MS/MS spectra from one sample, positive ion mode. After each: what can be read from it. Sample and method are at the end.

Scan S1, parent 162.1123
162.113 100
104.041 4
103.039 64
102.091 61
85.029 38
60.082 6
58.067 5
Ion formula C7H16NO3+; adduct and structure open. Eluted at 15 s.
Fragment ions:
  162.113 = C7H16NO3+ precursor
  103.039 = C4H7O3+ (C3H9N lost)
  102.091 = C5H12NO+ (C2H4O2 lost)
  85.029 = C4H5O2+ (C3H11NO lost)

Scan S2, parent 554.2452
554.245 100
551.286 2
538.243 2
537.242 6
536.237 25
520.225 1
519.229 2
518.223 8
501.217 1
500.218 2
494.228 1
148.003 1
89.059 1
Not annotated. Eluted at 240 s.

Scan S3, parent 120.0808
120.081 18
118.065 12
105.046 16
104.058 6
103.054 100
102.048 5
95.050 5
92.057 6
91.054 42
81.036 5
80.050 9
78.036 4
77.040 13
Ion formula C8H10N+; adduct and structure open. Eluted at 32 s.
Fragment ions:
  120.081 = C8H10N+ precursor
  103.054 = C8H7+ (NH3 lost)
  91.054 = C7H7+ (CH3N lost)
  80.050 = C5H6N+ (C3H4 lost)

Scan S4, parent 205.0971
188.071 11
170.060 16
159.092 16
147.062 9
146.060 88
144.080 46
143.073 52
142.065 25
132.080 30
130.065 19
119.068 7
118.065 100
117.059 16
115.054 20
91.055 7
Putatively Tryptophan (C11H12N2O2, [M+H]+): NC(Cc1c[nH]c2ccccc12)C(=O)O. Compound class: Organoheterocyclic compounds / Indoles and derivatives. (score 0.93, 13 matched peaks). Eluted at 59 s.
Fragment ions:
  188.071 = C11H10NO2+ (NH3 lost)
  170.060 = C11H8NO+ (H2O + NH3 lost)
  159.092 = C10H11N2+ tryptophan immonium
  146.060 = C9H8NO+ (C2H5NO lost)
  144.080 = C10H10N+ (CH3NO2 lost)
  143.073 = C10H9N+•
  142.065 = C10H8N+ (CH5NO2 lost)
  132.080 = C9H10N+ (C2H3NO2 lost)
  130.065 = C9H8N+ indolylmethyl (quinolinium)
  118.065 = C8H8N+ (C3H5NO2 lost)
  115.054 = C9H7+ (C2H6N2O2 lost)
  91.055 = C7H7+ (C4H6N2O2 lost)

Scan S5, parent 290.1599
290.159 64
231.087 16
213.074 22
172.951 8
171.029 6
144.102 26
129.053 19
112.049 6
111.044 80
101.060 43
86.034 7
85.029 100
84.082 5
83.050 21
[M+H]+ of CAR 6:1;O2, C13H23NO6; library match, given at the level the spectrum supports. The places of the oxygens and of any double bond are not determined. Compound class: acylcarnitine. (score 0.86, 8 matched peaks). Eluted at 34 s.
Fragment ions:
  290.159 = C13H24NO6+ precursor
  144.102 = C7H14NO2+ (C6H10O4 lost)
  111.044 = C6H7O2+ (C7H17NO4 lost)
  101.060 = C5H9O2+ (C8H15NO4 lost)
  85.029 = C4H5O2+
  83.050 = C5H7O+

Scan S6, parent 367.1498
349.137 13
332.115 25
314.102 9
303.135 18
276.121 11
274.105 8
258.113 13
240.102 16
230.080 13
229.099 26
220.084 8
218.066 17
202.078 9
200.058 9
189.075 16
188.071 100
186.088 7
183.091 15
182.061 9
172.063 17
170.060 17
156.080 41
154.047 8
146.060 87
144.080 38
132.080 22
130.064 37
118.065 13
Level 2: 1-beta-D-Glucopyranosyl-L-tryptophan | C17H22N2O7 | [M+H]+ | NC(Cc1cn(C2OC(CO)C(O)C(O)C2O)c2ccccc12)C(=O)O. (Nucleoside and nucleotide analogues). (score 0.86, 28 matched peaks). Eluted at 53 s.
Fragment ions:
  314.102 = C17H16NO5+ (2 H2O + NH3 lost)
  303.135 = C16H19N2O4+ (CH2O2 + H2O lost)
  240.102 = C15H14NO2+ (C2H9NO5 lost)
  230.080 = C13H12NO3+ (C4H11NO4 lost)
  218.066 = C8H12NO6+ (C9H11NO lost)
  188.071 = C11H10NO2+ (C6H13NO5 lost)
  183.091 = C12H11N2+ (C5H12O7 lost)
  182.061 = C12H8NO+ (C5H15NO6 lost)
  172.063 = C10H8N2O+•
  170.060 = C11H8NO+ (C6H15NO6 lost)
  156.080 = C11H10N+
  146.060 = C9H8NO+
  144.080 = C10H10N+
  132.080 = C9H10N+
  130.064 = C9H8N+ indolylmethyl (quinolinium)
  118.065 = C8H8N+

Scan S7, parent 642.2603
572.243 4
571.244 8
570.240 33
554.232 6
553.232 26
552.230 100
No annotation. Eluted at 248 s.

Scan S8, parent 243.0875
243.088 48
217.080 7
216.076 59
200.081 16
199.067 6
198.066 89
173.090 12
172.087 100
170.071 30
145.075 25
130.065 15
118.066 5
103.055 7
Level 2: lumichrome | C12H10N4O2 | [M+H]+ | Cc1cc2nc3[nH]c(=O)[nH]c(=O)c3nc2cc1C. (Pteridines and derivatives). Eluted at 211 s.
Fragment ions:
  243.088 = C12H11N4O2+ precursor
  216.076 = C11H10N3O2+ (HCN lost)
  200.081 = C11H10N3O+ (HNCO lost)
  198.066 = C11H8N3O+ (CH3NO lost)
  172.087 = C10H10N3+ (C2HNO2 lost)
  170.071 = C10H8N3+ (C2H3NO2 lost)
  130.065 = C9H8N+ (C3H3N3O2 lost)
  118.066 = C8H8N+ (C4H3N3O2 lost)
  103.055 = C8H7+ (C4H4N4O2 lost)

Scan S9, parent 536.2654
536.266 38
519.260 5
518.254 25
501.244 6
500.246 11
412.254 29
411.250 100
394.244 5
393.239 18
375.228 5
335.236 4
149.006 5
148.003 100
Ion formula C26H43NNaO7S+; adduct and structure open. Likely class: Steroids and steroid derivatives. Eluted at 247 s.
Fragment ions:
  536.266 = C26H43NNaO7S+ precursor
  518.254 = C26H41NNaO6S+ (H2O lost)
  411.250 = C24H36NaO4+ (C2H7NO3S lost)

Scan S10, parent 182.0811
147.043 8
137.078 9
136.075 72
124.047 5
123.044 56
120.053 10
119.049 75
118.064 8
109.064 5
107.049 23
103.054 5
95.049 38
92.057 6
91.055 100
Level 2: Tyrosine | C9H11NO3 | [M+H]+ | NC(Cc1ccc(O)cc1)C(=O)O. (Organic acids and derivatives > Carboxylic acids and derivatives). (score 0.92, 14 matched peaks). Eluted at 22 s.
Fragment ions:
  136.075 = C8H10NO+ tyrosine immonium
  123.044 = C7H7O2+ (C2H5NO lost)
  119.049 = C8H7O+ (CH5NO2 lost)
  118.064 = C8H8N+ (CH2O2 + H2O lost)
  109.064 = C7H9O+ (C2H3NO2 lost)
  107.049 = C7H7O+ hydroxybenzyl
  103.054 = C8H7+ (CH5NO3 lost)
  95.049 = C6H7O+ (C3H5NO2 lost)
  91.055 = C7H7+ benzyl/tropylium

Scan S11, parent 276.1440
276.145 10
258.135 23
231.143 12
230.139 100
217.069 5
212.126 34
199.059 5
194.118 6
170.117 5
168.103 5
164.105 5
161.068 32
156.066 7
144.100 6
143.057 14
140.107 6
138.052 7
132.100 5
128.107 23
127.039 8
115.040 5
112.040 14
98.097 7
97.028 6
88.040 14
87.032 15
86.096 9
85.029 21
Ion formula C12H22NO6+; adduct and structure open. Likely class: Carboxylic acids and derivatives. Eluted at 23 s.
Candidates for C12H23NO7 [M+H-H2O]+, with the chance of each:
  18% CC(C)CC(NCC(=O)C(O)C(O)C(O)CO)C(=O)O
  16% CC(C)CC(NC(C=O)C(O)C(O)C(O)CO)C(=O)O
  66% other
Fragment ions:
  276.145 = C12H22NO6+ precursor
  230.139 = C11H20NO4+ (CH2O2 lost)
  194.118 = C11H16NO2+ (CH6O4 lost)
  170.117 = C9H16NO2+ (C3H6O4 lost)
  156.066 = C7H10NO3+ (C5H12O3 lost)
  140.107 = C8H14NO+ (C4H8O5 lost)
  128.107 = C7H14NO+ (C5H8O5 lost)
  127.039 = C6H7O3+ (C6H15NO3 lost)
  112.040 = C5H6NO2+ (C7H16O4 lost)
  98.097 = C6H12N+ (C6H10O6 lost)
  97.028 = C5H5O2+ (C7H17NO4 lost)
  88.040 = C3H6NO2+ (C9H16O4 lost)
  86.096 = C5H12N+ (C7H10O6 lost)
  85.029 = C4H5O2+ (C8H17NO4 lost)

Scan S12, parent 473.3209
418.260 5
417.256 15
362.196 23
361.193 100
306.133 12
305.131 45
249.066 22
Ion C29H46O3P+, likely [M+H]+ of C29H45O3P; structure open. Likely class: Benzene and substituted derivatives. Eluted at 560 s.
Candidates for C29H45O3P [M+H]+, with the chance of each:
  25% CC(C)(C)c1ccc(OP(C)(=O)Oc2ccc(C(C)(C)C)cc2C(C)(C)C)c(C(C)(C)C)c1
  14% bis(2,4-ditert-butylphenyl) methyl phosphite, COP(Oc1ccc(C(C)(C)C)cc1C(C)(C)C)Oc1ccc(C(C)(C)C)cc1C(C)(C)C
  11% Cc1cc(C(C)(C)C)c(OP(O)Oc2ccc(C(C)(C)C)cc2C(C)(C)C)c(C(C)(C)C)c1
  50% other
Fragment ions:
  417.256 = C25H38O3P+ (C4H8 lost)
  361.193 = C21H30O3P+ (C8H16 lost)
  305.131 = C17H22O3P+ (C12H24 lost)

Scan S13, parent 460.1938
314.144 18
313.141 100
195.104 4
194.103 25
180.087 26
5-methyltetrahydrofolic acid, CN1c2c(nc(N)[nH]c2=O)NCC1CNc1ccc(C(=O)NC(CCC(=O)O)C(=O)O)cc1; C20H25N7O6, [M+H]+. No standard was run. Likely class: Pteridines and derivatives. Eluted at 47 s.
Candidates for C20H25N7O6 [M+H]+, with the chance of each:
  96% 5-methyltetrahydrofolic acid, CN1c2c(nc(N)[nH]c2=O)NCC1CNc1ccc(C(=O)NC(CCC(=O)O)C(=O)O)cc1
  4% other
Fragment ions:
  313.141 = C15H17N6O2+ (C5H9NO4 lost)

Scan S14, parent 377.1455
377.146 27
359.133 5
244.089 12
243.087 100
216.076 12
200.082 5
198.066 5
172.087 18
Neutral formula C17H20N4O6 ([M+H]+); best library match Riboflavin, SMILES Cc1cc2nc3c(=O)[nH]c(=O)nc-3n(CC(O)C(O)C(O)CO)c2cc1C. (Pteridines and derivatives). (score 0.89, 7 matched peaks). Eluted at 169 s.
Fragment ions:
  377.146 = C17H21N4O6+ precursor
  359.133 = C17H19N4O5+ (H2O lost)
  200.082 = C11H10N3O+ (C6H11NO5 lost)
  198.066 = C11H8N3O+ (C6H13NO5 lost)
  172.087 = C10H10N3+

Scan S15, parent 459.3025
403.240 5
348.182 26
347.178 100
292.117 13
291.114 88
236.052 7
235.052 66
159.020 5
Ion C28H44O3P+, likely [M+H]+ of C28H43O3P; structure open. Likely class: Benzene and substituted derivatives. Eluted at 565 s.
Candidates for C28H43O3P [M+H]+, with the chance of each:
  49% bis(2,4-ditert-butylphenyl) hydrogen phosphite, CC(C)(C)c1ccc(OP(O)Oc2ccc(C(C)(C)C)cc2C(C)(C)C)c(C(C)(C)C)c1
  3% bis(3,5-ditert-butylphenyl) hydrogen phosphite, CC(C)(C)c1cc(OP(O)Oc2cc(C(C)(C)C)cc(C(C)(C)C)c2)cc(C(C)(C)C)c1
  3% bis(3,4-ditert-butylphenyl) hydrogen phosphite, CC(C)(C)c1ccc(OP(O)Oc2ccc(C(C)(C)C)c(C(C)(C)C)c2)cc1C(C)(C)C
  45% other
Fragment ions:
  403.240 = C24H36O3P+ (C4H8 lost)
  347.178 = C20H28O3P+ (C8H16 lost)
  291.114 = C16H20O3P+ (C12H24 lost)
  235.052 = C12H12O3P+
  159.020 = C6H8O3P+

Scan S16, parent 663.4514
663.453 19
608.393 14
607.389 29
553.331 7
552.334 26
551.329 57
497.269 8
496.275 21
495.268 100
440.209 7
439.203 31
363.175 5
Tris(2,4-di-tert-butylphenyl)phosphate, C42H63O4P, [M+H]+, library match (level 2). SMILES CC(C)(C)c1ccc(OP(=O)(Oc2ccc(C(C)(C)C)cc2C(C)(C)C)Oc2ccc(C(C)(C)C)cc2C(C)(C)C)c(C(C)(C)C)c1. Belongs to Organic acids and derivatives / Organic phosphoric acids and derivatives. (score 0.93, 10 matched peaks). Eluted at 686 s.
Fragment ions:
  663.453 = C42H64O4P+ precursor
  607.389 = C38H56O4P+ (C4H8 lost)
  551.329 = C34H48O4P+ (C8H16 lost)
  496.275 = C30H41O4P+•
  439.203 = C26H32O4P+

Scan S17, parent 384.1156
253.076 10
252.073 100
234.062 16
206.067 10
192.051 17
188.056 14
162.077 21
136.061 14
S-N6-succinyladenosine, C14H17N5O8, [M+H]+, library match (level 2). SMILES O=C(O)CC(Nc1ncnc2c1ncn2C1OC(CO)C(O)C1O)C(=O)O. Class: Purine nucleosides. Eluted at 42 s.
Fragment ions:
  252.073 = C9H10N5O4+ (C5H8O4 lost)
  234.062 = C9H8N5O3+ (C5H10O5 lost)
  206.067 = C8H8N5O2+ (C6H10O6 lost)
  192.051 = C7H6N5O2+ (C7H12O6 lost)
  188.056 = C8H6N5O+ (C6H12O7 lost)
  162.077 = C7H8N5+
  136.061 = C5H6N5+ protonated adenine

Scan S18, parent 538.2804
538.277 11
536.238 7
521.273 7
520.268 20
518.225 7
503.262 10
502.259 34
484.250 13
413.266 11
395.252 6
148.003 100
Ion C26H45NNaO7S+, likely [M+Na]+ of C26H45NO7S; structure open. Likely class: Steroids and steroid derivatives. Eluted at 243 s.
Candidates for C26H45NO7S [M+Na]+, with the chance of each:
  30% taurohyocholic acid, CC(CCC(=O)NCCS(=O)(=O)O)C1CCC2C3C(O)C(O)C4CC(O)CCC4(C)C3CCC12C
  4% CC(CCC(=O)NCCS(=O)(=O)O)C1CCC2C3C(O)CC4CC(O)CCC4(C)C3C(O)CC12C
  4% CC(CCC(=O)NCCS(=O)(=O)O)C1CCC2C3CC(O)C4CC(O)CCC4(C)C3CC(O)C12C
  62% other
Fragment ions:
  538.277 = C26H45NNaO7S+ precursor
  520.268 = C26H43NNaO6S+ (H2O lost)
  413.266 = C24H38NaO4+ (C2H7NO3S lost)

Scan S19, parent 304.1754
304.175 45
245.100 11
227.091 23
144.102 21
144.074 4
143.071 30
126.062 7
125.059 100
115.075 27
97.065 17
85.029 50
acylcarnitine; CAR 7:1;O2; C14H25NO6; [M+H]+. Eluted at 67 s.
Fragment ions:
  304.175 = C14H26NO6+ precursor
  227.091 = C11H15O5+ (C3H11NO lost)
  144.102 = C7H14NO2+ (C7H12O4 lost)
  143.071 = C7H11O3+ (C7H15NO3 lost)
  125.059 = C7H9O2+ (C7H17NO4 lost)
  115.075 = C6H11O2+ (C8H15NO4 lost)
  97.065 = C6H9O+
  85.029 = C4H5O2+

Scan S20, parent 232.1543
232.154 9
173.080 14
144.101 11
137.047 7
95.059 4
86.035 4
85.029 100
Fragments are those of a acylcarnitine. Mass fits CAR 4:0, C11H21NO4, as [M+H]+. The spectrum gives chain length, not branching or attachment site. Eluted at 47 s.
Fragment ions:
  232.154 = C11H22NO4+ precursor
  173.080 = C8H13O4+ (C3H9N lost)
  144.101 = C7H14NO2+ (C4H8O2 lost)
  85.029 = C4H5O2+ (C7H17NO2 lost)

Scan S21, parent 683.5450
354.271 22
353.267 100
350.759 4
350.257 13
Ion formula C38H76NaO8+; adduct and structure open. Eluted at 479 s.
Fragment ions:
  353.267 = C19H38NaO4+

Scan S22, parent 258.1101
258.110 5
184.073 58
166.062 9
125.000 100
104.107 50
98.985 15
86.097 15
Glycero-3-phosphocholine, C8H20NO6P, [M+H]+, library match (level 2). SMILES C[N+](C)(C)CCOP(=O)([O-])OCC(O)CO. Class: Lipids and lipid-like molecules / Glycerophospholipids. Eluted at 17 s.
Fragment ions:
  258.110 = C8H21NO6P+ precursor
  184.073 = C5H15NO4P+ phosphocholine head group
  166.062 = C5H13NO3P+ (C3H8O3 lost)
  125.000 = C2H6O4P+ (C6H15NO2 lost)
  104.107 = C5H14NO+ choline
  98.985 = H4O4P+ (C8H17NO2 lost)
  86.097 = C5H12N+ (C3H9O6P lost)

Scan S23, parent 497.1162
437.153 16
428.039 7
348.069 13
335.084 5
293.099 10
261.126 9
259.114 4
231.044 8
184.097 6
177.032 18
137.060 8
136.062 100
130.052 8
Unassigned. Eluted at 45 s.

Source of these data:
Sample origin: Mus musculus
Mass spectrometer: impact
Method: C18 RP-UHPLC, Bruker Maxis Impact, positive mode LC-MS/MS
